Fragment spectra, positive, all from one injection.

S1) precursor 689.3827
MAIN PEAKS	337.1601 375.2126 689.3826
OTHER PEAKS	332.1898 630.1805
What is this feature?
The ion is C36H58NaO11+. It comes off at 2.6 min.
Peaks:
337.1601 = C16H26NaO6+
689.3826 = precursor

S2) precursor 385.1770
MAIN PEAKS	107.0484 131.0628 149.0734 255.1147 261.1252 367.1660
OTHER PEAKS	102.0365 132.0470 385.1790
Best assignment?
Ion C18H29N2O5S+, likely [M+H]+ of C18H28N2O5S; structure open. It comes off at 2.6 min.
Peaks:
102.0365 = C4H8NS+
107.0484 = C7H7O+
131.0628 = C5H11N2S+
132.0470 = C5H10NOS+
149.0734 = C5H13N2OS+
255.1147 = C12H19N2O2S+
261.1252 = C11H21N2O3S+
367.1660 = C18H27N2O4S+
385.1790 = precursor

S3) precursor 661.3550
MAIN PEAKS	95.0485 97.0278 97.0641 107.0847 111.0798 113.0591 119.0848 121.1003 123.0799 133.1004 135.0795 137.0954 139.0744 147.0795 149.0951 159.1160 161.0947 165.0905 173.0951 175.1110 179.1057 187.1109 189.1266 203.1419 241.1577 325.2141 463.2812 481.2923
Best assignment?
The ion is C36H53O11+. It comes off at 2.8 min.
Peaks:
95.0485 = C6H7O+
97.0278 = C5H5O2+
97.0641 = C6H9O+
107.0847 = C8H11+
111.0798 = C7H11O+
113.0591 = C6H9O2+
119.0848 = C9H11+
121.1003 = C9H13+
123.0799 = C8H11O+
133.1004 = C10H13+
135.0795 = C9H11O+
137.0954 = C9H13O+
139.0744 = C8H11O2+
147.0795 = C10H11O+
149.0951 = C10H13O+
159.1160 = C12H15+
161.0947 = C11H13O+
165.0905 = C10H13O2+
173.0951 = C12H13O+
175.1110 = C12H15O+
179.1057 = C11H15O2+
187.1109 = C13H15O+
189.1266 = C13H17O+
203.1419 = C14H19O+
241.1577 = C17H21O+
325.2141 = C22H29O2+
463.2812 = C30H39O4+
481.2923 = C30H41O5+

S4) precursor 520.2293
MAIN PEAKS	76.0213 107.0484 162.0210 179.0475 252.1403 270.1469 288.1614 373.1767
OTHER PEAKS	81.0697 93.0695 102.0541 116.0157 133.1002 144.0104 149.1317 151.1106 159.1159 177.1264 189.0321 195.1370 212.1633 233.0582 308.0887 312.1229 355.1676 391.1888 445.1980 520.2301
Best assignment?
Ion C22H38N3O9S+, likely [M+H]+ of C22H37N3O9S; structure open. Class: Carboxylic acids and derivatives. It comes off at 2.8 min.
Peaks:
76.0213 = C2H6NS+
81.0697 = C6H9+
107.0484 = C7H7O+
116.0157 = C4H6NOS+
133.1002 = C10H13+
144.0104 = C5H6NO2S+
149.1317 = C11H17+
151.1106 = C10H15O+
162.0210 = C5H8NO3S+
177.1264 = C12H17O+
195.1370 = C12H19O2+
212.1633 = C12H22NO2+
252.1403 = C14H22NOS+
288.1614 = C14H26NO3S+
312.1229 = C15H22NO4S+
373.1767 = C17H29N2O5S+
445.1980 = C20H33N2O7S+
520.2301 = precursor

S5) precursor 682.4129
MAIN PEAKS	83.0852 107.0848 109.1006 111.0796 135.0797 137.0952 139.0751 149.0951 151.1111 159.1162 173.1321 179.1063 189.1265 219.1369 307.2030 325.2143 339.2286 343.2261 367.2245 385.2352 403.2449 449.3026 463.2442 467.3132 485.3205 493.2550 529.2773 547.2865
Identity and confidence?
Ion C36H60NO11+, likely [M+NH4]+ of C36H56O11; structure open. It comes off at 2.9 min.
Peaks:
83.0852 = C6H11+
107.0848 = C8H11+
109.1006 = C8H13+
111.0796 = C7H11O+
135.0797 = C9H11O+
137.0952 = C9H13O+
139.0751 = C8H11O2+
149.0951 = C10H13O+
151.1111 = C10H15O+
159.1162 = C12H15+
173.1321 = C13H17+
179.1063 = C11H15O2+
189.1265 = C13H17O+
219.1369 = C14H19O2+
307.2030 = C22H27O+
325.2143 = C22H29O2+
339.2286 = C23H31O2+
343.2261 = C22H31O3+
367.2245 = C24H31O3+
385.2352 = C24H33O4+
403.2449 = C24H35O5+

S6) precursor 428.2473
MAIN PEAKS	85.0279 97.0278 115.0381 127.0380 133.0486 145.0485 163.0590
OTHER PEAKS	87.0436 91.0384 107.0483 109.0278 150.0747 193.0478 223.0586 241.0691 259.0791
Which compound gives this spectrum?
Ion C18H38NO10+, likely [M+NH4]+ of C18H34O10; structure open. It comes off at 2.7 min.
Peaks:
85.0279 = C4H5O2+
87.0436 = C4H7O2+
91.0384 = C3H7O3+
97.0278 = C5H5O2+
109.0278 = C6H5O2+
115.0381 = C5H7O3+
127.0380 = C6H7O3+
133.0486 = C5H9O4+
145.0485 = C6H9O4+
163.0590 = C6H11O5+
223.0586 = C11H11O5+

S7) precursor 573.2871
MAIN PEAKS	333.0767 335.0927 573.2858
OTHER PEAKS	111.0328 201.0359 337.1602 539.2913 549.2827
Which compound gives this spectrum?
Ion C26H46NaO12+, likely [M+Na]+ of C26H46O12; structure open. It comes off at 2.7 min.
Peaks:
333.0767 = C11H18NaO10+
335.0927 = C11H20NaO10+
337.1602 = C16H26NaO6+
573.2858 = precursor

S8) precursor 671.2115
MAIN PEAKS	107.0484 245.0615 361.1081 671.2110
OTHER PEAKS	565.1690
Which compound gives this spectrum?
Ion C28H40NaO17+, likely [M+Na]+ of C28H40O17; structure open. It comes off at 2.5 min.
Peaks:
107.0484 = C7H7O+
245.0615 = C8H14NaO7+
361.1081 = C13H22NaO10+
671.2110 = precursor

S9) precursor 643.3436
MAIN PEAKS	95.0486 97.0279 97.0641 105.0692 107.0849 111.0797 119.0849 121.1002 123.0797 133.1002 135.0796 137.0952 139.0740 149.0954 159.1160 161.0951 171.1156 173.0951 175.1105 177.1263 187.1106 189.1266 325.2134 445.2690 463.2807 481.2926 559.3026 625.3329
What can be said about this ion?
The ion is C36H51O10+. Class: Steroids and steroid derivatives. It comes off at 2.8 min.
Peaks:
95.0486 = C6H7O+
97.0279 = C5H5O2+
97.0641 = C6H9O+
105.0692 = C8H9+
107.0849 = C8H11+
111.0797 = C7H11O+
119.0849 = C9H11+
121.1002 = C9H13+
123.0797 = C8H11O+
133.1002 = C10H13+
135.0796 = C9H11O+
137.0952 = C9H13O+
139.0740 = C8H11O2+
149.0954 = C10H13O+
159.1160 = C12H15+
161.0951 = C11H13O+
171.1156 = C13H15+
173.0951 = C12H13O+
175.1105 = C12H15O+
177.1263 = C12H17O+
187.1106 = C13H15O+
189.1266 = C13H17O+
325.2134 = C22H29O2+
445.2690 = C30H37O3+
463.2807 = C30H39O4+
481.2926 = C30H41O5+
559.3026 = C35H43O6+
625.3329 = C36H49O9+

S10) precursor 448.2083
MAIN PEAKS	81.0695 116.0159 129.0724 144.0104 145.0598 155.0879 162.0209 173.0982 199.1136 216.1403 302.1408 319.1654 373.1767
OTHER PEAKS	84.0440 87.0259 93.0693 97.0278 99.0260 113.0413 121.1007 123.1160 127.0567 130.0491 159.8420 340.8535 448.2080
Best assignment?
Ion C19H34N3O7S+, likely [M+H]+ of C19H33N3O7S; structure open. It comes off at 2.7 min.
Peaks:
81.0695 = C6H9+
84.0440 = C4H6NO+
116.0159 = C4H6NOS+
121.1007 = C9H13+
123.1160 = C9H15+
129.0724 = C7H13S+
130.0491 = C5H8NO3+
144.0104 = C5H6NO2S+
145.0598 = C5H9N2O3+
155.0879 = C9H15S+
162.0209 = C5H8NO3S+
173.0982 = C9H17OS+
199.1136 = C11H19OS+
216.1403 = C11H22NOS+
302.1408 = C14H24NO4S+
319.1654 = C14H27N2O4S+
373.1767 = C17H29N2O5S+
448.2080 = precursor
Chance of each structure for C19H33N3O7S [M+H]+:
0.43 CCCCCCC(CC=O)SCC(NC(=O)CCC(N)C(=O)O)C(=O)NCC(=O)O
0.57 none of these

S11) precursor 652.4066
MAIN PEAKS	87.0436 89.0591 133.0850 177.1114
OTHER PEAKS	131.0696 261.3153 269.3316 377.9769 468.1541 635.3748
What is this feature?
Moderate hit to HO-PEG14-OH, OCCOCCOCCOCCOCCOCCOCCOCCOCCOCCOCCOCCOCCOCCO; C28H58O15 as [M+NH4]+. The formula is firmer than the structure. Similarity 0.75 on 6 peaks. It comes off at 2.5 min.
Peaks:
87.0436 = C4H7O2+
89.0591 = C4H9O2+
131.0696 = C6H11O3+
133.0850 = C6H13O3+
177.1114 = C8H17O4+

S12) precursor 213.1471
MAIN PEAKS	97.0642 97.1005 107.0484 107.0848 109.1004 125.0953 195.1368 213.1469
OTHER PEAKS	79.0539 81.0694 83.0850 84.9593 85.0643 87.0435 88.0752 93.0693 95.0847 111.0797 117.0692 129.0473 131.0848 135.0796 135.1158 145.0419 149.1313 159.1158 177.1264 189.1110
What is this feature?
The ion is C12H21O3+. It comes off at 2.8 min.
Peaks:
79.0539 = C6H7+
81.0694 = C6H9+
83.0850 = C6H11+
85.0643 = C5H9O+
87.0435 = C4H7O2+
93.0693 = C7H9+
95.0847 = C7H11+
97.0642 = C6H9O+
97.1005 = C7H13+
107.0484 = C7H7O+
107.0848 = C8H11+
109.1004 = C8H13+
111.0797 = C7H11O+
117.0692 = C9H9+
125.0953 = C8H13O+
131.0848 = C10H11+
135.0796 = C9H11O+
135.1158 = C10H15+
149.1313 = C11H17+
159.1158 = C12H15+
177.1264 = C12H17O+
195.1368 = C12H19O2+
213.1469 = precursor

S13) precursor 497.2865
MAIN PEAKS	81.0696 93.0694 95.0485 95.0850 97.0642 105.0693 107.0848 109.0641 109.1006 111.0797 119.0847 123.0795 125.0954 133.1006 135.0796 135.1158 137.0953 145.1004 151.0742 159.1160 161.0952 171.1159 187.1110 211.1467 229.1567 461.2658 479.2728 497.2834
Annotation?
The ion is C30H41O6+. It comes off at 2.8 min.
Peaks:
81.0696 = C6H9+
93.0694 = C7H9+
95.0485 = C6H7O+
95.0850 = C7H11+
97.0642 = C6H9O+
105.0693 = C8H9+
107.0848 = C8H11+
109.0641 = C7H9O+
109.1006 = C8H13+
111.0797 = C7H11O+
119.0847 = C9H11+
123.0795 = C8H11O+
125.0954 = C8H13O+
133.1006 = C10H13+
135.0796 = C9H11O+
135.1158 = C10H15+
137.0953 = C9H13O+
145.1004 = C11H13+
151.0742 = C9H11O2+
159.1160 = C12H15+
161.0952 = C11H13O+
171.1159 = C13H15+
187.1110 = C13H15O+
211.1467 = C16H19+
229.1567 = C16H21O+
461.2658 = C30H37O4+
497.2834 = precursor
Chance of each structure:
0.10 Cucurbitacin I, CC(C)(O)C=CC(=O)C(C)(O)C1C(O)CC2(C)C3CC=C4C(C=C(O)C(=O)C4(C)C)C3(C)C(=O)CC12C as [M+H-H2O]+
0.09 Laulimalide, C=C1CC(C)CC2CC=CC(CC=CC(=O)OC(C(O)C=CC3CC(C)=CCO3)CC3OC3C(O)C1)O2 as [M+H-H2O]+
0.05 25-deacetylcucurbitacin A, CC(C)(O)C=CC(=O)C(C)(O)C1C(O)CC2(C)C3CC=C4C(CC(O)C(=O)C4(C)C)C3(CO)C(=O)CC12C as [M+H-2H2O]+
0.03 C=C1CC(O)C=CCC(C(O)C=CC2CC(C)=CCO2)OC(=O)C#CCC2C=CCC(CC(C)C1)O2 as [M+H]+
0.73 none of these

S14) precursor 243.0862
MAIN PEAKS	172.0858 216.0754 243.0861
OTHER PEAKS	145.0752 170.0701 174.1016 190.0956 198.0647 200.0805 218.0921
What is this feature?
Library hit: lumichrome; C12H10N4O2; [M+H]+; c12cc(C)c(C)cc1nc1c(O)nc(O)nc1n2. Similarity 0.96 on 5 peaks. It comes off at 2.7 min.
Peaks:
172.0858 = C10H10N3+
198.0647 = C11H8N3O+
200.0805 = C11H10N3O+
216.0754 = C11H10N3O2+
243.0861 = precursor

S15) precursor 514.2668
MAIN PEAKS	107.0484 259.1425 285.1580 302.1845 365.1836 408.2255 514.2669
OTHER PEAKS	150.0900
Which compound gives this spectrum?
Ion C31H36N3O4+, likely [M+H]+ of C31H35N3O4; structure open. It comes off at 2.5 min.
Peaks:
107.0484 = C7H7O+
259.1425 = C15H19N2O2+
285.1580 = C17H21N2O2+
302.1845 = C17H24N3O2+
365.1836 = C22H25N2O3+
408.2255 = C24H30N3O3+
514.2669 = precursor

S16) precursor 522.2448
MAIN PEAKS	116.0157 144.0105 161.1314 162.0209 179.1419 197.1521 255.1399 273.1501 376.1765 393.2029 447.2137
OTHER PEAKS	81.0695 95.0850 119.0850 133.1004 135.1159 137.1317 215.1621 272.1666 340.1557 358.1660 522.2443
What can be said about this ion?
Ion C22H40N3O9S+, likely [M+H]+ of C22H39N3O9S; structure open. It comes off at 2.8 min.
Peaks:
81.0695 = C6H9+
95.0850 = C7H11+
116.0157 = C4H6NOS+
119.0850 = C9H11+
133.1004 = C10H13+
144.0105 = C5H6NO2S+
161.1314 = C12H17+
162.0209 = C5H8NO3S+
179.1419 = C12H19O+
197.1521 = C12H21O2+
255.1399 = C14H23O2S+
273.1501 = C14H25O3S+
340.1557 = C17H26NO4S+
358.1660 = C17H28NO5S+
376.1765 = C17H30NO6S+
393.2029 = C17H33N2O6S+
447.2137 = C20H35N2O7S+
522.2443 = precursor
Chance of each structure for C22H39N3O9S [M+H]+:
0.17 NC(CCC(=O)NC(CSC(CCCCCCCCCO)CC(=O)O)C(=O)NCC(=O)O)C(=O)O (in silico)
0.83 none of these

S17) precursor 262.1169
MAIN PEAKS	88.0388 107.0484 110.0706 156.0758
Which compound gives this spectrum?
The ion is C13H16N3O3+. It comes off at 2.6 min.
Peaks:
88.0388 = C3H6NO2+
107.0484 = C7H7O+
110.0706 = C5H8N3+
156.0758 = C6H10N3O2+

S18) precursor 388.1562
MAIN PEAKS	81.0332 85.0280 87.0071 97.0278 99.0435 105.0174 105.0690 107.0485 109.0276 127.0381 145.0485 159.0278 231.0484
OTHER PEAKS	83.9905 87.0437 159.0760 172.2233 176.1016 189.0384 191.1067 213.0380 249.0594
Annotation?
Ion C17H26NO9+, likely [M+NH4]+ of C17H22O9; structure open. Class: Organooxygen compounds. It comes off at 2.5 min.
Peaks:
81.0332 = C5H5O+
85.0280 = C4H5O2+
87.0071 = C3H3O3+
97.0278 = C5H5O2+
99.0435 = C5H7O2+
105.0174 = C3H5O4+
105.0690 = C8H9+
107.0485 = C7H7O+
109.0276 = C6H5O2+
127.0381 = C6H7O3+
145.0485 = C6H9O4+
159.0278 = C6H7O5+
189.0384 = C7H9O6+
213.0380 = C9H9O6+
231.0484 = C9H11O7+
249.0594 = C9H13O8+
Chance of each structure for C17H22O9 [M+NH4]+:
0.15 O=C(O)CC(=O)OCC1OC(OCCc2ccccc2)C(O)C(O)C1O (in silico)
0.85 none of these

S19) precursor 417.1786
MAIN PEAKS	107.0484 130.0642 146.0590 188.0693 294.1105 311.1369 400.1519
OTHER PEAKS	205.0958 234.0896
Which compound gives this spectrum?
Ion C25H25N2O4+, likely [M+H]+ of C25H24N2O4; structure open. It comes off at 2.9 min.
Peaks:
107.0484 = C7H7O+
130.0642 = C9H8N+
146.0590 = C9H8NO+
188.0693 = C11H10NO2+
205.0958 = C11H13N2O2+
234.0896 = C16H12NO+
294.1105 = C18H16NO3+
311.1369 = C18H19N2O3+
400.1519 = C25H22NO4+

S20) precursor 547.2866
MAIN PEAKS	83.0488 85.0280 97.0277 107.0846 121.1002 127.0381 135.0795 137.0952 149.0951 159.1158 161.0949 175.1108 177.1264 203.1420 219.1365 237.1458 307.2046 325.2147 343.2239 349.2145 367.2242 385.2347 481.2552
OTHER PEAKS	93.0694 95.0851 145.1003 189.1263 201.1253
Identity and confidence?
The ion is C30H43O9+. It comes off at 2.9 min.
Peaks:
83.0488 = C5H7O+
85.0280 = C4H5O2+
93.0694 = C7H9+
95.0851 = C7H11+
97.0277 = C5H5O2+
107.0846 = C8H11+
121.1002 = C9H13+
127.0381 = C6H7O3+
135.0795 = C9H11O+
137.0952 = C9H13O+
145.1003 = C11H13+
149.0951 = C10H13O+
159.1158 = C12H15+
161.0949 = C11H13O+
175.1108 = C12H15O+
177.1264 = C12H17O+
189.1263 = C13H17O+
201.1253 = C14H17O+
203.1420 = C14H19O+
219.1365 = C14H19O2+
307.2046 = C22H27O+
325.2147 = C22H29O2+
343.2239 = C22H31O3+
349.2145 = C24H29O2+
367.2242 = C24H31O3+
385.2347 = C24H33O4+
481.2552 = C29H37O6+

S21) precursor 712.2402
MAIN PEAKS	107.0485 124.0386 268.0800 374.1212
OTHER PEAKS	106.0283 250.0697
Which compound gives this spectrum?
Precursor ion composition C32H42NO17+; no structure assigned. It comes off at 2.6 min.
Peaks:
107.0485 = C7H7O+
268.0800 = C12H14NO6+
374.1212 = C19H20NO7+

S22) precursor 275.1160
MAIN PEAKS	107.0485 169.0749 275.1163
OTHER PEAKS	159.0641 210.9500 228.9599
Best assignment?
Ion C18H15N2O+, likely [M+H]+ of C18H14N2O; structure open. It comes off at 2.7 min.
Peaks:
107.0485 = C7H7O+
169.0749 = C11H9N2+
275.1163 = precursor

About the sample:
Species: Cucumis melo
Mass spectrometer: Q Exactive
Study design: Melon seeds were treated with Bacillus subtilis or purified extracellular matrix components (TasA, fengycin) and the metabolome of the resulting radicles was profiled by untargeted LC-MS/MS. The design compares treated radicles with water-treated controls.
Treatment: TasA
Material: seed radicle
Dataset: Bacterized roots 3 (missing samples)
